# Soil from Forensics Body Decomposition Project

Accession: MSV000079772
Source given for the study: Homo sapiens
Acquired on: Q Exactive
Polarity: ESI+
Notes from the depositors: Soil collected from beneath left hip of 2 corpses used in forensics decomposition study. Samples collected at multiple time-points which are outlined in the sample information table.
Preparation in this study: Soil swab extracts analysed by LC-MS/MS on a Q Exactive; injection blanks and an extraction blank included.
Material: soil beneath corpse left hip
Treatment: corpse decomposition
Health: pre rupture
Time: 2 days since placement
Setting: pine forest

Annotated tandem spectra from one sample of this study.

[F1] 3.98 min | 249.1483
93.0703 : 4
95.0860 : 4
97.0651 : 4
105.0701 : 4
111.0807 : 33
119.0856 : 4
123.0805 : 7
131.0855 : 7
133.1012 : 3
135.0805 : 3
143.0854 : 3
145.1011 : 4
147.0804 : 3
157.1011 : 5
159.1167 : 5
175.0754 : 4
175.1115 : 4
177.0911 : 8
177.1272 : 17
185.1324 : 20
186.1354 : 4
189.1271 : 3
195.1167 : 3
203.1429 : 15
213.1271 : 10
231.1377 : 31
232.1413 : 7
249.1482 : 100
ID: Composition C15H21O3+; not identified further. Class: Prenol lipids. Estimated probability 1.00.

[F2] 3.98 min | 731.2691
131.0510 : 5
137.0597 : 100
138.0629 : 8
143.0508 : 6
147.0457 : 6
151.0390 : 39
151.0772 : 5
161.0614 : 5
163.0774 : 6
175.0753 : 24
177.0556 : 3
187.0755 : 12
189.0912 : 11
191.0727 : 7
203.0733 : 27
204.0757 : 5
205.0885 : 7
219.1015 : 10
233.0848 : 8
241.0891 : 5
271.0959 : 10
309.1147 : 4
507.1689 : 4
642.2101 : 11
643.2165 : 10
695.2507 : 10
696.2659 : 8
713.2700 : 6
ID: Likely formula C40H42O13 ([M+H]+, ion C40H43O13+). Estimated probability 0.94.

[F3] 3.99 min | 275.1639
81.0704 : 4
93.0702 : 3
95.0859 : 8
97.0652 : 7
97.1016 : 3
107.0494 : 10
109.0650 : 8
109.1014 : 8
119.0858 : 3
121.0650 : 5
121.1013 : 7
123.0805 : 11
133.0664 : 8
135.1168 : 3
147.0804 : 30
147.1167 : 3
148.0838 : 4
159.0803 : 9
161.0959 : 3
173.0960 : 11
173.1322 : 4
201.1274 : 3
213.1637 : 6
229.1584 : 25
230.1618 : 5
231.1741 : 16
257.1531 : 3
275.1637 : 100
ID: Composition C17H23O3+; not identified further. Class: Prenol lipids. Estimated probability 1.00.

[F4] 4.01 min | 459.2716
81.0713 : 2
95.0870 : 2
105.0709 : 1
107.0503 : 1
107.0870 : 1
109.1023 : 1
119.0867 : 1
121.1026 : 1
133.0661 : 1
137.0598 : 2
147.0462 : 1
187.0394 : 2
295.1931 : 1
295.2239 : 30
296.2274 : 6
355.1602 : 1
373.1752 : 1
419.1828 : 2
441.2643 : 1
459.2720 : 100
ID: Likely formula C25H40O6 ([M+Na]+, ion C25H40NaO6+). Estimated probability 0.97.

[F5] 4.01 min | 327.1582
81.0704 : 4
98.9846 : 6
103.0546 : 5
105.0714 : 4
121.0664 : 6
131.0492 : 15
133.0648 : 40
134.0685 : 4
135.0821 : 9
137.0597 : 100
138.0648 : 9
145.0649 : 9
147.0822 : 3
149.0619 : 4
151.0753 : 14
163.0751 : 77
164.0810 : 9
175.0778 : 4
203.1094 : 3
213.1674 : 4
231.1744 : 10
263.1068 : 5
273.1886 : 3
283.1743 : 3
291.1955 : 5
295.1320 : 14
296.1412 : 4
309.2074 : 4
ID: Composition C20H23O4+; not identified further. Estimated probability 1.00.
Chance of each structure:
Secoisolariciresinol, COc1cc(CC(CO)C(CO)Cc2ccc(O)c(OC)c2)ccc1O as [M+H-2H2O]+ (30%)
COc1ccc2c(c1)CC(C1COc3ccc(OC)cc3C1)CO2 as [M+H]+ (3%)
something else (67%)

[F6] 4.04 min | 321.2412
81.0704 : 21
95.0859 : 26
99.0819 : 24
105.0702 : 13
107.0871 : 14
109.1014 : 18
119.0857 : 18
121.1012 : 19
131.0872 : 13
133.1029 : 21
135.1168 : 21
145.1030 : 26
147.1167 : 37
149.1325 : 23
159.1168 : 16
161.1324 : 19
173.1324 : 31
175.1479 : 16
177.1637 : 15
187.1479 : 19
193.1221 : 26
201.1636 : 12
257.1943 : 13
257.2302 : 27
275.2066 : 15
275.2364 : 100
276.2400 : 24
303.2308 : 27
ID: Composition C20H33O3+; not identified further. Class: Prenol lipids. Estimated probability 1.00.

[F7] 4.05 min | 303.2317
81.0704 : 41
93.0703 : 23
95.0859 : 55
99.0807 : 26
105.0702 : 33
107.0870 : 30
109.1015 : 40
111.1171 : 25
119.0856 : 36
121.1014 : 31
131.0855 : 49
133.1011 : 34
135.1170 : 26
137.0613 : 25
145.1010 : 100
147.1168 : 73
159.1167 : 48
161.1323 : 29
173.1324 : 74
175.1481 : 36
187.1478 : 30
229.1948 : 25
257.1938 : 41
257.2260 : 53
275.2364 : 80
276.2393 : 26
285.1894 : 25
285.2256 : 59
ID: C20H30O2, [M+H]+: 7-ethenyl-1,4a,7-trimethyl-3,4,6,8,8a,9,10,10a-octahydro-2H-phenanthrene-1-carboxylic acid or an isomer (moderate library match). C=CC1(C)CC=C2C(CCC3C(C)(C(=O)O)CCCC23C)C1. Class: Lipids and lipid-like molecules / Prenol lipids. Co-elutes with F6, which gives this ion as a fragment: possibly formed in the source.

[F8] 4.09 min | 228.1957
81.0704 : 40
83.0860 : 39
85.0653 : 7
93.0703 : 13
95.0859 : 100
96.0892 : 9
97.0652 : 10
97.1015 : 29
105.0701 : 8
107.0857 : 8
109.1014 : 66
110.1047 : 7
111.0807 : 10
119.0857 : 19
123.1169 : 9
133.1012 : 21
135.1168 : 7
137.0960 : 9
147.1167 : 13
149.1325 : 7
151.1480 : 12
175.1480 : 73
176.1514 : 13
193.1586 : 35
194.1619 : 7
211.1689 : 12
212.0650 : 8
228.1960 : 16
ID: Composition C13H26NO2+; not identified further. Class: Fatty Acyls. Estimated probability 1.00.

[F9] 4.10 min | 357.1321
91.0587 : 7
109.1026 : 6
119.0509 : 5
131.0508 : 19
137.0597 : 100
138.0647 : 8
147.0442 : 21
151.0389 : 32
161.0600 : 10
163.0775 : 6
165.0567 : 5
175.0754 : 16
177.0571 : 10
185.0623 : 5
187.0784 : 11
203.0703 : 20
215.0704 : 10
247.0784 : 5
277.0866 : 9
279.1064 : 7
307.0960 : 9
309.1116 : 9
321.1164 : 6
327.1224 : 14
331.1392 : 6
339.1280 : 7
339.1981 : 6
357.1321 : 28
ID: Composition C20H21O6+; not identified further. Estimated probability 1.00.
Chance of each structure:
Pluviatilol, COc1cc(C2OCC3C(c4ccc5c(c4)OCO5)OCC23)ccc1O as [M+H]+ (27%)
6-hydroxypinoresinol, COc1cc(C2OCC3C2COC3(O)c2ccc(O)c(OC)c2)ccc1O as [M+H-H2O]+ (23%)
4alpha-hydroxypinoresinol, COc1cc(C2OC(O)C3C(c4ccc(O)c(OC)c4)OCC23)ccc1O as [M+H-H2O]+ (9%)
COc1cc(C2OCC3C2=COC3c2ccc(O)c(OC)c2)ccc1O as [M+H]+ (in silico) (4%)
something else (37%)

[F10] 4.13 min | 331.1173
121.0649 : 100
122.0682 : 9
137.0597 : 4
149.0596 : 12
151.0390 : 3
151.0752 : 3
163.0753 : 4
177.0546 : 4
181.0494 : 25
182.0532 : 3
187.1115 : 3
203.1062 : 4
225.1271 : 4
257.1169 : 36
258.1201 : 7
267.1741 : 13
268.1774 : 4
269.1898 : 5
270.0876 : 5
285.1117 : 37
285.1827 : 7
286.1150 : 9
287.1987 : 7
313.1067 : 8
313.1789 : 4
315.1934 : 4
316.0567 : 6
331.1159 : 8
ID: Likely formula C18H18O6 ([M+H]+, ion C18H19O6+). Estimated probability 0.96.
Chance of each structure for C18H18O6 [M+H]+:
COc1ccc(CC2(O)Oc3cc(OC)cc(OC)c3C2=O)cc1 (8%)
COc1ccc(C2Oc3cc(OC)cc(OC)c3C(=O)C2O)cc1 (8%)
COc1ccc(CC(=O)C(=O)c2c(O)cc(OC)cc2OC)cc1 (in silico) (4%)
something else (80%)

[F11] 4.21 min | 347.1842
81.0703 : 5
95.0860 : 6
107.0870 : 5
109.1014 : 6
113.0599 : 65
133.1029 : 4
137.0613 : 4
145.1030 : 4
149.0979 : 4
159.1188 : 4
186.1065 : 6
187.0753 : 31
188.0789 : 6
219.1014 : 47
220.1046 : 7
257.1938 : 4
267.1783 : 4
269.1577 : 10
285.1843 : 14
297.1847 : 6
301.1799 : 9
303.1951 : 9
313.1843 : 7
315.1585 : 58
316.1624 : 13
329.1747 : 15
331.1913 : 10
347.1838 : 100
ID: Composition C20H27O5+; not identified further. Estimated probability 1.00.

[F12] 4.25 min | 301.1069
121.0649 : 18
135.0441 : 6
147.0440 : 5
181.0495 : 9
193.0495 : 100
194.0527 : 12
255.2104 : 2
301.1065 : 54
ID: Composition C17H17O5+; not identified further. Estimated probability 1.00.

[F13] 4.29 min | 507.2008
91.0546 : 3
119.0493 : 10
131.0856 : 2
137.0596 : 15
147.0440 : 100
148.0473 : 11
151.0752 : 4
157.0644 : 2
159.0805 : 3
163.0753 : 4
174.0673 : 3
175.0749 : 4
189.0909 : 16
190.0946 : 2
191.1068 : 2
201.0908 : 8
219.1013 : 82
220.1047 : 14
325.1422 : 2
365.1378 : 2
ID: [M+H]+, C29H30O8, COc1cc(CC2COC(c3ccc(O)c(OC)c3)C2COC(=O)C=Cc2ccc(O)cc2)ccc1O, Lariciresinol p-coumarate [level 2]. Belongs to Lignans, neolignans and related compounds / Furanoid lignans.

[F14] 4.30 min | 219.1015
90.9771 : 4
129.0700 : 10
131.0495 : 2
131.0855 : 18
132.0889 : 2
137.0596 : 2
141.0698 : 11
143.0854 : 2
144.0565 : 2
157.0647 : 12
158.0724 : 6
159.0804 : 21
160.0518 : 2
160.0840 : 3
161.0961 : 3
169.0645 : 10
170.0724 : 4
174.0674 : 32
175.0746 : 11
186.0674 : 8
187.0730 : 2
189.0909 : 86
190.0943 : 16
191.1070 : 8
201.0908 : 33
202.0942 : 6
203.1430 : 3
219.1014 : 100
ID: Composition C13H15O3+; not identified further. Estimated probability 1.00.

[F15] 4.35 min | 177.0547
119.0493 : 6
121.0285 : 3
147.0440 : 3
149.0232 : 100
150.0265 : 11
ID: Composition C10H9O3+; not identified further. Possibly formed in the source. Estimated probability 0.96.

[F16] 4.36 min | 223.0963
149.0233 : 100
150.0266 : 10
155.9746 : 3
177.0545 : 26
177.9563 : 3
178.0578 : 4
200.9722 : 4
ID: Best structure, with high confidence: Diethyl phthalate, CCOC(=O)c1ccccc1C(=O)OCC (C12H14O4, [M+H]+). Class: Benzene and substituted derivatives. Estimated probability 0.92.
Chance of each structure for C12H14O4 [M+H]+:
Diethyl phthalate, CCOC(=O)c1ccccc1C(=O)OCC (92%)
something else (8%)

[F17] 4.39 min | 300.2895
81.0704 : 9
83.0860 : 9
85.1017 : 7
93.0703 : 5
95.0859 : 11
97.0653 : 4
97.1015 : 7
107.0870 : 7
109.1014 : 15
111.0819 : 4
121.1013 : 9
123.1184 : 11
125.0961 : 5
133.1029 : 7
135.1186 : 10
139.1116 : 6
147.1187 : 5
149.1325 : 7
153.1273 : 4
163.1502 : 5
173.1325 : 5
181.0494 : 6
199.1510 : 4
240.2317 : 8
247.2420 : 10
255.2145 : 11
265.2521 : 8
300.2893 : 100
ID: Composition C18H38NO2+; not identified further. Estimated probability 0.98.

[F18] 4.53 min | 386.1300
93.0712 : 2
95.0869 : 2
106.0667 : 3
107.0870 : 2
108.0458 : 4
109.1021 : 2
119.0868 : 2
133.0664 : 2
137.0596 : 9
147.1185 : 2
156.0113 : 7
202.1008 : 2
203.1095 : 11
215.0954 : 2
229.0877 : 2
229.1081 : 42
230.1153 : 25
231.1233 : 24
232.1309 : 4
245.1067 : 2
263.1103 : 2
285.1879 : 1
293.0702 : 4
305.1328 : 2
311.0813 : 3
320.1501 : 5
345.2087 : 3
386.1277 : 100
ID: Likely formula C18H19N5O3S ([M+H]+, ion C18H20N5O3S+). Estimated probability 0.95.
Chance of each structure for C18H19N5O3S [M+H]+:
Nc1ccc(S(=O)(=O)Nc2nc3ccccc3nc2N2CCOCC2)cc1 (11%)
something else (89%)

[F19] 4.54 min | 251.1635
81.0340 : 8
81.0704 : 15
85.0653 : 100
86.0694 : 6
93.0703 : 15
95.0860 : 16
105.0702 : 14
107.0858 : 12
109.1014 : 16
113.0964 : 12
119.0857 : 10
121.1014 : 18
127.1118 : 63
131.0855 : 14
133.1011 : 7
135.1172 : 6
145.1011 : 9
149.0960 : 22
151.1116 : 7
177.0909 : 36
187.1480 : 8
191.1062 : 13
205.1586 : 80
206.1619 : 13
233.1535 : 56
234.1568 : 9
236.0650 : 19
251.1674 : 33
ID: Likely formula C15H22O3 ([M+H]+, ion C15H23O3+). Estimated probability 0.84.

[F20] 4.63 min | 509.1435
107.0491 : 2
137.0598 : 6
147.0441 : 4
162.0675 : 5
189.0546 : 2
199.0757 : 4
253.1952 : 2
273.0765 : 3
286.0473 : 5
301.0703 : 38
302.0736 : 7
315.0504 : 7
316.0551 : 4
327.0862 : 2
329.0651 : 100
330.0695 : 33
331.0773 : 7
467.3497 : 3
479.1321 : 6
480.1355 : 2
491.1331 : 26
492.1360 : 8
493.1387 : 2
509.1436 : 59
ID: Composition C27H25O10+; not identified further. Estimated probability 0.99.

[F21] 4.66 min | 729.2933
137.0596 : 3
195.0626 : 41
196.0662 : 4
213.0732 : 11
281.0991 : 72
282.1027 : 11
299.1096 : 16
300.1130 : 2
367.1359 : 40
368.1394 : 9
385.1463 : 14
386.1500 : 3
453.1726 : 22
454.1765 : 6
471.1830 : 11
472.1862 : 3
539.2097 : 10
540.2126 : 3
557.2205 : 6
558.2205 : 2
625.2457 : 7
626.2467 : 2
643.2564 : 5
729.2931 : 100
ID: Likely formula C32H50O17 ([M+Na]+, ion C32H50NaO17+). Class: Carboxylic acids and derivatives. Estimated probability 0.99.
Chance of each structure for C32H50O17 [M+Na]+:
CC(O)CC(=O)OC(C)CC(=O)OC(C)CC(=O)OC(C)CC(=O)OC(C)CC(=O)OC(C)CC(=O)OC(C)CC(=O)OC(C)CC(=O)O (in silico) (23%)
something else (77%)

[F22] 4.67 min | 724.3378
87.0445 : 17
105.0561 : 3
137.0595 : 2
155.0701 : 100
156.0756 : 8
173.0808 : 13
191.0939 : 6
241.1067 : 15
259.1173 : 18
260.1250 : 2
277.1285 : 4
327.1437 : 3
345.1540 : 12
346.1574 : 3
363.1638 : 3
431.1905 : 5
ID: Likely formula C32H50O17 ([M+NH4]+, ion C32H54NO17+). Estimated probability 0.99.
Chance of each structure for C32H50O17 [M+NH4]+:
CC(O)CC(=O)OC(C)CC(=O)OC(C)CC(=O)OC(C)CC(=O)OC(C)CC(=O)OC(C)CC(=O)OC(C)CC(=O)OC(C)CC(=O)O (in silico) (24%)
something else (76%)
